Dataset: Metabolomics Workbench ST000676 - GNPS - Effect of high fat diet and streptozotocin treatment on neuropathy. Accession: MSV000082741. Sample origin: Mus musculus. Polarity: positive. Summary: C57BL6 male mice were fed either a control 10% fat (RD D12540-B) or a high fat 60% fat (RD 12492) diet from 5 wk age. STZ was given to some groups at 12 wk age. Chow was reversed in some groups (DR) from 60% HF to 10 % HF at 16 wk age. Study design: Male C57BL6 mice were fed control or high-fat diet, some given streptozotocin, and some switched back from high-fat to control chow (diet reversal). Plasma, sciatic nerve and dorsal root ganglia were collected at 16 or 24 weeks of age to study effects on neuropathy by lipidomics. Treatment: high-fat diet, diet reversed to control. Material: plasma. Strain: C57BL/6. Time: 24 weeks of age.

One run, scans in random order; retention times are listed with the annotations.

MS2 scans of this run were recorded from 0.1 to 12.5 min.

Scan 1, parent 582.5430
582.5460 99 precursor
565.5850 6
565.5220 9 C36H69O4+
565.3325 4
495.2311 2
337.3430 2
337.3091 43 C22H41O2+
310.3264 2
309.2796 100 C20H37O2+
304.1466 5
303.1495 19
302.1410 13
301.1446 9
282.2690 3
281.2466 35 C18H33O2+
95.0829 2
Scan 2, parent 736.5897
719.5645 46 C47H75O5+
701.5753 10
437.3273 2
371.3654 2
370.3580 2
369.3503 100 C27H45+
351.2172 16 C20H31O5+
333.2097 5
315.1967 4
74.0997 2
Scan 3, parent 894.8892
894.8799 88 precursor
877.8596 16 C57H113O5+
859.7057 4
649.6484 3
621.6164 100 C41H81O3+
607.5731 5
593.5862 54 C39H77O3+
579.5341 11
565.5549 4
551.4996 4
Scan 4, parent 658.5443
658.5372 100 precursor
641.5170 30 C41H69O5+
641.4266 2
623.5433 2
623.5040 9 C41H67O4+
623.4683 3
623.4135 2
617.1829 2
593.3741 3
361.2741 9 C23H37O3+
359.2572 3 C23H35O3+
339.2905 20 C21H39O3+
337.2744 62 C21H37O3+
287.2327 5
285.2199 2
269.2224 5
267.2076 2
245.2248 3 C18H29+
203.1771 2
201.1672 1
189.1652 2
173.1282 1
Scan 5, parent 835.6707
835.6666 100 precursor
833.0005 1
776.5939 19 C44H84NNaO6P+
652.6006 10
Scan 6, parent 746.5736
605.5518 100 C39H73O4+
427.2574 3
184.0724 27 C5H15NO4P+
Scan 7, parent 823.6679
823.6667 100 precursor
764.5948 20 C43H84NNaO6P+
640.6010 10
Scan 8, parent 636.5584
636.5558 72 precursor
619.5320 19 C39H71O5+
601.5186 100 C39H69O4+
339.2905 34 C21H39O3+
337.2773 34 C24H35N+•
313.2722 3
Scan 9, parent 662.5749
662.5744 100 precursor
645.5518 22
645.5284 3
644.5966 5
644.5715 2
627.5637 5
627.5387 22 C41H71O4+
597.3580 1
585.3136 3
553.4879 2
495.2572 1
367.3263 5
365.3192 2
365.2949 3
363.2888 14 C23H39O3+
339.2916 32
337.2745 25 C21H37O3+
313.2642 1
302.1519 2
301.1336 4
289.2490 9
245.2251 3 C18H29+
109.1020 1
95.0868 1
Scan 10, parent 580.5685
563.5775 3
562.5576 100 C37H72NO2+
544.5470 10 C37H70NO+
532.5422 5 C36H70NO+
369.3475 20
302.1440 75
301.1400 81
298.3145 2
292.2986 6 C20H38N+
282.2812 6
264.2682 37 C18H34N+
252.2692 4 C17H34N+
250.2650 3
250.2507 9
Scan 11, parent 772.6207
772.6182 100 precursor
631.5673 15 C41H75O4+
184.0723 11 C5H15NO4P+
Scan 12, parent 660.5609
643.5536 11 C41H73NO4+•
643.5278 33 C41H71O5+
625.5269 26
625.5035 2
361.2710 22 C23H37O3+
339.2889 100 C21H39O3+
337.2723 2
287.2336 19
269.2305 7
269.2165 3
265.2489 3
203.1713 6
88.1151 3
Scan 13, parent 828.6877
828.6863 100 precursor
826.0319 1
818.7117 1
816.7225 1
810.6768 1 C48H93NO6P+
769.4786 3
645.4866 3 C36H70O7P+
184.0723 11 C5H15NO4P+
Scan 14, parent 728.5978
728.5878 25 precursor
711.5731 67 C47H76NaO3+
369.3528 100 C27H45+
343.2272 30 C22H31O3+
259.2438 2
243.2122 2
161.1328 2
147.1172 3
Scan 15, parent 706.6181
706.6129 88 precursor
689.5869 7 C47H77O3+
671.5743 5 C47H75O2+
385.3452 13 C27H45O+
369.3524 100 C27H45+
367.3358 25 C27H43+
321.2415 4 C20H33O3+
303.2292 5
161.1316 2
147.1163 2
Scan 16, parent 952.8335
952.8351 100 precursor
949.7608 1
935.8096 7 C61H107O6+
917.8052 1
679.5709 1 C41H77NO6+•
655.5684 1 C43H75O4+
653.5499 5 C43H73O4+
651.5366 3 C43H71O4+
647.9518 1
646.9481 1
633.5838 3
631.5668 10 C41H75O4+
629.5511 2 C41H73O4+
627.5294 1
625.5208 3 C41H69O4+
623.5018 2 C41H67O4+
605.5510 12 C39H73O4+
603.5361 1 C39H71O4+
577.5198 1 C37H69O4+
339.2887 1 C21H39O3+
313.2528 1 C22H33O+
287.2350 1 C20H31O+
Scan 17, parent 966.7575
966.7588 100 precursor
963.6734 1
949.7342 7 C63H97O6+
695.5066 1
671.5096 1
669.4904 3 C45H65O4+
647.5052 16 C43H67O4+
645.4889 4 C43H65O4+
623.5028 1 C41H67O4+
621.4906 23
385.2717 1
337.2742 3 C21H37O3+
311.2391 1
293.2266 1
285.2221 1
267.2105 1
201.1629 1

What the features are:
1 (582.5430): C36H72NO4+; most likely C36H68O4 as [M+NH4]+. No structure assigned. RT 9.09 min.
2 (736.5897): C47H78NO5+; most likely C47H74O5 as [M+NH4]+. No structure assigned. Likely class: Steroids and steroid derivatives. RT 8.08 min.
3 (894.8892): Ion formula probably C57H116NO5+. RT 11.80 min.
4 (658.5443): diacylglycerol; DG 38:6; C41H68O5; [M+NH4]+. RT 7.29 min.
5 (835.6707): [M+Na]+ of SM 42:2;O2, C47H93N2O6P. RT 7.72 min.
6 (746.5736): The ion is C41H81NO8P+. Likely class: Glycerophospholipids. Confidence 0.93. RT 7.46 min.
7 (823.6679): [M+Na]+ of SM 41:1;O2, C46H93N2O6P. RT 7.94 min.
8 (636.5584): The ion is C39H74NO5+. Likely class: Glycerolipids. Confidence 1.00. RT 7.80 min.
9 (662.5749): The ion is C41H76NO5+. Likely class: Glycerolipids. RT 7.93 min.
10 (580.5685): Lipid: Cer 18:1;O2/19:0 (C37H73NO3, [M+H]+). Double-bond positions are not determined. RT 7.79 min.
11 (772.6207): C44H87NO7P+; most likely C44H86NO7P as [M+H]+. No structure assigned. Likely class: Glycerophospholipids. RT 7.59 min.
12 (660.5609): C41H74NO5+; most likely C41H70O5 as [M+NH4]+. No structure assigned. Likely class: Glycerolipids. Confidence 0.98. RT 7.71 min.
13 (828.6877): Level 3: PC O-40:2 | C48H94NO7P | [M+H]+. RT 8.19 min.
14 (728.5978): The ion is C47H79NNaO3+. This ion alone may not settle the call. Confidence 0.96. RT 9.32 min.
15 (706.6181): [M+NH4]+ of CE 20:4;O, C47H76O3. Confidence 0.98. RT 9.82 min.
16 (952.8335): The ion is C61H110NO6+. Likely class: Glycerolipids. Confidence 1.00. RT 10.72 min.
17 (966.7575): The ion is C63H100NO6+. Likely class: Glycerolipids. Confidence 0.99. RT 9.75 min.
